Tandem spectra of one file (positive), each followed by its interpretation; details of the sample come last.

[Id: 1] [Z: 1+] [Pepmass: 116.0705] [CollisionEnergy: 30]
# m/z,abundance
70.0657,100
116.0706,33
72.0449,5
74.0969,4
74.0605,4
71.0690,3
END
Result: Composition C5H10NO2+; not identified further. Retention 768 s.

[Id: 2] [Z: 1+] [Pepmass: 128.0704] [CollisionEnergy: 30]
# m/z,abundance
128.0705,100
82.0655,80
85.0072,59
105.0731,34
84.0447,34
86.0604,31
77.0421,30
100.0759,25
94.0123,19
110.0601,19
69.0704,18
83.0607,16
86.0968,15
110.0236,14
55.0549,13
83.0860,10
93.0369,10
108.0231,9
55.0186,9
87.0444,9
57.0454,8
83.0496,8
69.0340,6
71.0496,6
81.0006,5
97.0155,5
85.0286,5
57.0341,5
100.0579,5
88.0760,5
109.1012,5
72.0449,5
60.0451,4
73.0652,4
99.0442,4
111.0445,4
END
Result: Composition C6H10NO2+; not identified further. Retention 778 s.

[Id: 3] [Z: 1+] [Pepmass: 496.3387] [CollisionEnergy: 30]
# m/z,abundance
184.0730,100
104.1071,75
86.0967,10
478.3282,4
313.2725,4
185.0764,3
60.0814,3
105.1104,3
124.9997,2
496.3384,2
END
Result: LPC 16:0, C24H50NO7P, [M+H]+; lysophosphatidylcholine by its class-specific fragments. Retention 783 s.

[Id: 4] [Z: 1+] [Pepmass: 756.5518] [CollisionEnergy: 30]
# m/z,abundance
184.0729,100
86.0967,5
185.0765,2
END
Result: phosphatidylcholine; PC 34:3; C42H78NO8P; [M+H]+. Only the total of carbons and double bonds is known. Retention 783 s.

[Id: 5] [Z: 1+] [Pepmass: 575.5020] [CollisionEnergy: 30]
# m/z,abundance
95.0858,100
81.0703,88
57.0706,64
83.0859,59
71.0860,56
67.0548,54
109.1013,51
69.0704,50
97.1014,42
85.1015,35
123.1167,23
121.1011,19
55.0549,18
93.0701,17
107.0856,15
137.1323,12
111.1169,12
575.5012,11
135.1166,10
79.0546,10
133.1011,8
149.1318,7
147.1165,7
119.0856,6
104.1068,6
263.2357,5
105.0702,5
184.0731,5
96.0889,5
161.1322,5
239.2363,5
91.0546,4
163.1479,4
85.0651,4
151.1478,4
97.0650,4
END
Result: C37H67O4+; most likely C37H68O5 as [M+H-H2O]+. No structure assigned. Retention 786 s.

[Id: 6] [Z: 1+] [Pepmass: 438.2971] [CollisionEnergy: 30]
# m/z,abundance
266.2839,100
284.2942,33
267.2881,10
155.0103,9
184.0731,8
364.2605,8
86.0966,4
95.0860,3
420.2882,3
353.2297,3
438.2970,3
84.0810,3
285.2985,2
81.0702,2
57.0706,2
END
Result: C21H44NO6P, seen as [M+H]+: LPE O-16:1. The chain is known only by its carbons and double bonds. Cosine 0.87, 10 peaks. Retention 788 s.

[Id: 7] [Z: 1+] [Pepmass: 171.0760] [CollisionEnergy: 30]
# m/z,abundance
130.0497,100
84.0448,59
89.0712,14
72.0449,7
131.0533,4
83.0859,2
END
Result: Composition C7H11N2O3+; not identified further. Retention 789 s.

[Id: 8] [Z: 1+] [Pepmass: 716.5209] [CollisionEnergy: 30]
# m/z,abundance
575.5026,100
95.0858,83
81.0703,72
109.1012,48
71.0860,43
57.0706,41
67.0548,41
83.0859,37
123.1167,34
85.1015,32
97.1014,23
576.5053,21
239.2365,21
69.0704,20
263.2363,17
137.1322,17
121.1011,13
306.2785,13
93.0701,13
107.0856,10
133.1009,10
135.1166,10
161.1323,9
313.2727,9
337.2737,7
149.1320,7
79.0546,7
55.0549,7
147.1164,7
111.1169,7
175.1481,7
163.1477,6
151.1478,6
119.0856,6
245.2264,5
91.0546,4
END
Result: Fragments are those of a phosphatidylethanolamine. Mass fits PE 34:2, C39H74NO8P, as [M+H]+. Retention 791 s.

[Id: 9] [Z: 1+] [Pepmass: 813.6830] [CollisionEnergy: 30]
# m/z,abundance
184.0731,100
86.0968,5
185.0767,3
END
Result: Lipid: SM 42:2;O2 (C47H93N2O6P, [M+H]+). Sum composition; the individual chains are not resolved. Retention 791 s.

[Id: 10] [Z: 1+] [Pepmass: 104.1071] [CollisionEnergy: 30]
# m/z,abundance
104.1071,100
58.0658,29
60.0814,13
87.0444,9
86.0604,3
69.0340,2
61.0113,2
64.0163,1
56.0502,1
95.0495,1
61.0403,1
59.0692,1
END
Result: Best structure, with high confidence: Choline, C[N+](C)(C)CCO (C5H14NO, [M]+). Retention 793 s.
Ranked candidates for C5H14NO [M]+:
Choline, C[N+](C)(C)CCO: 0.94
something else: 0.06

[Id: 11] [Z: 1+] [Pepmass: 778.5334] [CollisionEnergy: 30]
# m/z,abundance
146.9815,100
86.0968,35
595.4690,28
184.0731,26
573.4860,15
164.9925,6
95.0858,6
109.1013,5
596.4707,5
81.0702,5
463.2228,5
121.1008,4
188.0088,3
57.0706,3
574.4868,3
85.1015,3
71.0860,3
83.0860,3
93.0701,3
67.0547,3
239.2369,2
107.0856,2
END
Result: C42H78NNaO8P+; most likely C42H78NO8P as [M+Na]+. No structure assigned. Class: Glycerophospholipids. Retention 797 s.

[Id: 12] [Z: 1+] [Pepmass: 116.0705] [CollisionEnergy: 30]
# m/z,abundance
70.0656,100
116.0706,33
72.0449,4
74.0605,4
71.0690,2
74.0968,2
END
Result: Composition C5H10NO2+; not identified further. Retention 799 s.

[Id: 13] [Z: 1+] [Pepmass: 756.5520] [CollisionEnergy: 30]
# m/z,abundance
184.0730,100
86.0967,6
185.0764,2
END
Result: Level 3: PC 34:3 | C42H78NO8P | [M+H]+. Only the total of carbons and double bonds is known. Retention 807 s.

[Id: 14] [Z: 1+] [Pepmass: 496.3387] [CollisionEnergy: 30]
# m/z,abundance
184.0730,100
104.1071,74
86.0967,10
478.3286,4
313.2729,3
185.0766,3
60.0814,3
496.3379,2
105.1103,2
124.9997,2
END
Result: LPC 16:0, C24H50NO7P, [M+H]+; lysophosphatidylcholine by its class-specific fragments. Branching and the place of the chain on the backbone are not determined. Retention 807 s.

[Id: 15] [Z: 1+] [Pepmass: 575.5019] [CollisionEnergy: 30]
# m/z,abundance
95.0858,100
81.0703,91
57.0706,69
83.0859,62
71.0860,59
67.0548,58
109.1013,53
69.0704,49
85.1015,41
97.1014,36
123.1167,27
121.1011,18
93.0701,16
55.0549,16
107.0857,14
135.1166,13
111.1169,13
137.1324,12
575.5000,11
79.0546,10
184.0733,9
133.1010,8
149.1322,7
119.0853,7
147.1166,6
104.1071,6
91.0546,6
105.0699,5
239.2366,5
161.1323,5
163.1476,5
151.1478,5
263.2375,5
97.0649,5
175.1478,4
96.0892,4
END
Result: C37H67O4+; most likely C37H68O5 as [M+H-H2O]+. No structure assigned. Retention 810 s.

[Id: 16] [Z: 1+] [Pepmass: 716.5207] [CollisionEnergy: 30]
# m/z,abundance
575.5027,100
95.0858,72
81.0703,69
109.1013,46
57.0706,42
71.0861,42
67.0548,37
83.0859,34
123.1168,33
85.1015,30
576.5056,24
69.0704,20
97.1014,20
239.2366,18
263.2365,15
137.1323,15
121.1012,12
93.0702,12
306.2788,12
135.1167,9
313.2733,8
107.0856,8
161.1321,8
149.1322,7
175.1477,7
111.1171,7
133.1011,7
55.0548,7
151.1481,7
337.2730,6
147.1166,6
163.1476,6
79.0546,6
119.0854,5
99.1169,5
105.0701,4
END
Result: Fragments are those of a phosphatidylethanolamine. Mass fits PE 34:2, C39H74NO8P, as [M+H]+. Only the total of carbons and double bonds is known. Retention 815 s.

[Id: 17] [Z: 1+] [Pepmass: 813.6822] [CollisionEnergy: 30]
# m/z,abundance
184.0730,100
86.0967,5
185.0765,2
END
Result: Level 3: SM 42:2;O2 | C47H93N2O6P | [M+H]+. Retention 815 s.

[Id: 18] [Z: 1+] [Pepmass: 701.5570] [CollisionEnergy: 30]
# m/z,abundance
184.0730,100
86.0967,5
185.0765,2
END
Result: sphingomyelin; SM 34:2;O2; C39H77N2O6P; [M+H]+. Sum composition; the individual chains are not resolved. Retention 816 s.

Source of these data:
Source: Mus musculus
Mass spectrometer: Thermo Q Exactive Orbitrap
Method: positive mode
Material: kidney
Time: day 21 after surgery
Treatment: unilateral ischemia-reperfusion (UIR)
Strain: C57BL/6
Title: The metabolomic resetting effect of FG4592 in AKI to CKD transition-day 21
